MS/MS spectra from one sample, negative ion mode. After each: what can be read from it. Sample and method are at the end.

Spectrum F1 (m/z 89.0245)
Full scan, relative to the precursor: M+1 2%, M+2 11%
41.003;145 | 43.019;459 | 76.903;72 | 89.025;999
Composition C3H5O3-; not identified further. Observed at 9.5 min. Collision energy 77.

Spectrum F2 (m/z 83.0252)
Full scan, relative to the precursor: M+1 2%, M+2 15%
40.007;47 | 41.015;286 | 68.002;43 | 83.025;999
Likely formula C3H4N2O ([M-H]-, ion C3H3N2O-). Observed at 9.5 min. Collision energy 77.
Ranked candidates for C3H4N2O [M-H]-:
- N-cyanoacetamide, CC(=O)NC#N (43%)
- other (57%)

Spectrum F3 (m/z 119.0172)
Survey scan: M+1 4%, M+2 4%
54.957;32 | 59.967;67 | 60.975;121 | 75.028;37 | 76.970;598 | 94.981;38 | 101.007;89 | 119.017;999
Best ion formula, uncertain: C4H7O2S-. Observed at 9.5 min. Collision energy 77.

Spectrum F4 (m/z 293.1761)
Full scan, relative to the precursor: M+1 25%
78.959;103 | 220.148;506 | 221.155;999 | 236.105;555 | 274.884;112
Likely formula C17H26O4 ([M-H]-, ion C17H25O4-). Observed at 9.5 min. Collision energy 77.
Ranked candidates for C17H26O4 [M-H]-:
- CC(C)(C)C1=CC(O)(CCC(=O)O)C=C(C(C)(C)C)C1=O (36%)
- CCOC(=O)C1=CC(O)(C(C)(C)C)C(=O)C(C(C)(C)C)=C1 (4%)
- (3,5-ditert-butyl-4-hydroxyphenyl) 3-hydroxypropanoate, CC(C)(C)c1cc(OC(=O)CCO)cc(C(C)(C)C)c1O (4%)
- other (56%)

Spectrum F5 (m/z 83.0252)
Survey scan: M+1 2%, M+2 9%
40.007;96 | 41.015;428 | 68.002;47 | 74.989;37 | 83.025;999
Likely formula C3H4N2O ([M-H]-, ion C3H3N2O-). Observed at 9.5 min. Collision energy 77.
Ranked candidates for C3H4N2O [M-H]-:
- N-cyanoacetamide, CC(=O)NC#N (43%)
- other (57%)

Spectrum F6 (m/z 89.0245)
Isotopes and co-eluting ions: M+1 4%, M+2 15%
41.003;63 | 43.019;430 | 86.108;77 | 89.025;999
Main product ions: 43.019 C2H3O-, 41.003 C2HO-. Composition C3H5O3-; not identified further. Observed at 9.6 min. Collision energy 77.

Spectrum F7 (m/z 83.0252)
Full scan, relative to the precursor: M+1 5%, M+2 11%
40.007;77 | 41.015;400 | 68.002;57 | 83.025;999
Likely formula C3H4N2O ([M-H]-, ion C3H3N2O-). Observed at 9.6 min. Collision energy 77.
Ranked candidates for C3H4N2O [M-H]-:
- N-cyanoacetamide, CC(=O)NC#N (43%)
- other (57%)

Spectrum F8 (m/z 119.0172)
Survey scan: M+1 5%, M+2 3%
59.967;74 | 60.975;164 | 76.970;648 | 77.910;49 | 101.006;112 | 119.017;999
Peaks explained: 101.006 C4H5OS-, 76.970 CHO2S-, 60.975 CHOS-. Best ion formula, uncertain: C4H7O2S-. Observed at 9.6 min. Collision energy 77.

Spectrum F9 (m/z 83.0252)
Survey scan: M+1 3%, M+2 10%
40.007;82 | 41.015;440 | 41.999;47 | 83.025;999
Likely formula C3H4N2O ([M-H]-, ion C3H3N2O-). Observed at 9.7 min. Collision energy 77.
Ranked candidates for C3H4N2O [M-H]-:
- N-cyanoacetamide, CC(=O)NC#N (32%)
- other (68%)

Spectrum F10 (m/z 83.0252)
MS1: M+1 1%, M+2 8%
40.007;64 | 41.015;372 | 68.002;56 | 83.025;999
Likely formula C3H4N2O ([M-H]-, ion C3H3N2O-). Observed at 9.7 min. Collision energy 77.
Ranked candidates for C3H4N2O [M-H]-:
- N-cyanoacetamide, CC(=O)NC#N (43%)
- other (57%)

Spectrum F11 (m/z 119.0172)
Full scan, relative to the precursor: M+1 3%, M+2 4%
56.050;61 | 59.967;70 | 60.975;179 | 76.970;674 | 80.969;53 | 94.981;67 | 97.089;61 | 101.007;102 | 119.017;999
Best ion formula, uncertain: C4H7O2S-. Class: Sulfonyls. Observed at 9.8 min. Collision energy 77.

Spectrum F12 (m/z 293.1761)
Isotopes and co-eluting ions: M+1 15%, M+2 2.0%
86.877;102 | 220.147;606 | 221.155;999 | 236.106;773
Likely formula C17H26O4 ([M-H]-, ion C17H25O4-). Observed at 9.8 min. Collision energy 77.
Ranked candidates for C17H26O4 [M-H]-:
- CC(C)(C)C1=CC(O)(CCC(=O)O)C=C(C(C)(C)C)C1=O (36%)
- CCOC(=O)C1=CC(O)(C(C)(C)C)C(=O)C(C(C)(C)C)=C1 (4%)
- (3,5-ditert-butyl-4-hydroxyphenyl) 3-hydroxypropanoate, CC(C)(C)c1cc(OC(=O)CCO)cc(C(C)(C)C)c1O (4%)
- other (56%)

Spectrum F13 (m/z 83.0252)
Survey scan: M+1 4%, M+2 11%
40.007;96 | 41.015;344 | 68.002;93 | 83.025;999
Likely formula C3H4N2O ([M-H]-, ion C3H3N2O-). Observed at 9.8 min. Collision energy 77.
Ranked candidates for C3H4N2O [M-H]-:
- N-cyanoacetamide, CC(=O)NC#N (43%)
- other (57%)

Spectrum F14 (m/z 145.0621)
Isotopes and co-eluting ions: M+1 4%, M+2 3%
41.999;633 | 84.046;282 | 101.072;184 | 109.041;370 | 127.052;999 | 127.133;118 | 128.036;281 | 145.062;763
Formula C5H10N2O3, ion [M-H]-. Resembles Glutamine (C(N)(=O)CCC(N)C(=O)O) but not peak for peak; possibly an isomer. Could also be Ala-gly (CC(N)C(=O)NCC(=O)O). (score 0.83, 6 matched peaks). Observed at 9.8 min. Collision energy 77.

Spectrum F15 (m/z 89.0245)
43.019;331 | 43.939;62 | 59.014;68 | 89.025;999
Fragments: 59.014 C2H3O2-, 43.019 C2H3O-. Composition C3H5O3-; not identified further. Observed at 9.8 min. Collision energy 77.

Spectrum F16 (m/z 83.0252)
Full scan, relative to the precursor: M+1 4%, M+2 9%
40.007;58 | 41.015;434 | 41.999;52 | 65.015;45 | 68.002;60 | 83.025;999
Composition C3H3N2O-; not identified further. Observed at 9.9 min. Collision energy 77.

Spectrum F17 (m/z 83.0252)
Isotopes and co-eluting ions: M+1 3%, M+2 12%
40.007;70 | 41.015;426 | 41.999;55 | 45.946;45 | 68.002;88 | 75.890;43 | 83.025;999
Composition C3H3N2O-; not identified further. Observed at 9.9 min. Collision energy 77.

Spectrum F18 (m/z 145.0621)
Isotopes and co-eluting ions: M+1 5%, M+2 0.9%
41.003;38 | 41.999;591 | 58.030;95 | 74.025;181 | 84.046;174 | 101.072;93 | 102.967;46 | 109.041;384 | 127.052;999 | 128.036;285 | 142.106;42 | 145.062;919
Fragment formulas: 128.036 C5H6NO3-, 127.052 C5H7N2O2-, 109.041 C5H5N2O-, 84.046 C4H6NO-, 74.025 C2H4NO2-, 41.999 CNO-. Composition C5H9N2O3-; not identified further. Observed at 9.9 min. Collision energy 77.

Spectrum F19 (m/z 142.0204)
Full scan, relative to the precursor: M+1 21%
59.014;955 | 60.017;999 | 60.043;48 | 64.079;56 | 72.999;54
Unknown. Observed at 10.0 min. Collision energy 77.

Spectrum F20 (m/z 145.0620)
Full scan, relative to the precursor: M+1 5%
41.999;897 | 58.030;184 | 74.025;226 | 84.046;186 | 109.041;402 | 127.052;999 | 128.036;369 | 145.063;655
Level 2: Glutamine | C5H10N2O3 | [M-H]- | NC(=O)CCC(N)C(=O)O Ambiguous: Ala-gly (CC(N)C(=O)NCC(=O)O) fits too. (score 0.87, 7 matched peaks). Observed at 10.0 min. Collision energy 77.

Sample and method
Species: Escherichia coli
Acquired on: Thermo Orbitrap Exploris 240
Dose: 4x MIC
Material: bacterial cell pellet
Strain: clinical isolate
Time: 4 h
Project: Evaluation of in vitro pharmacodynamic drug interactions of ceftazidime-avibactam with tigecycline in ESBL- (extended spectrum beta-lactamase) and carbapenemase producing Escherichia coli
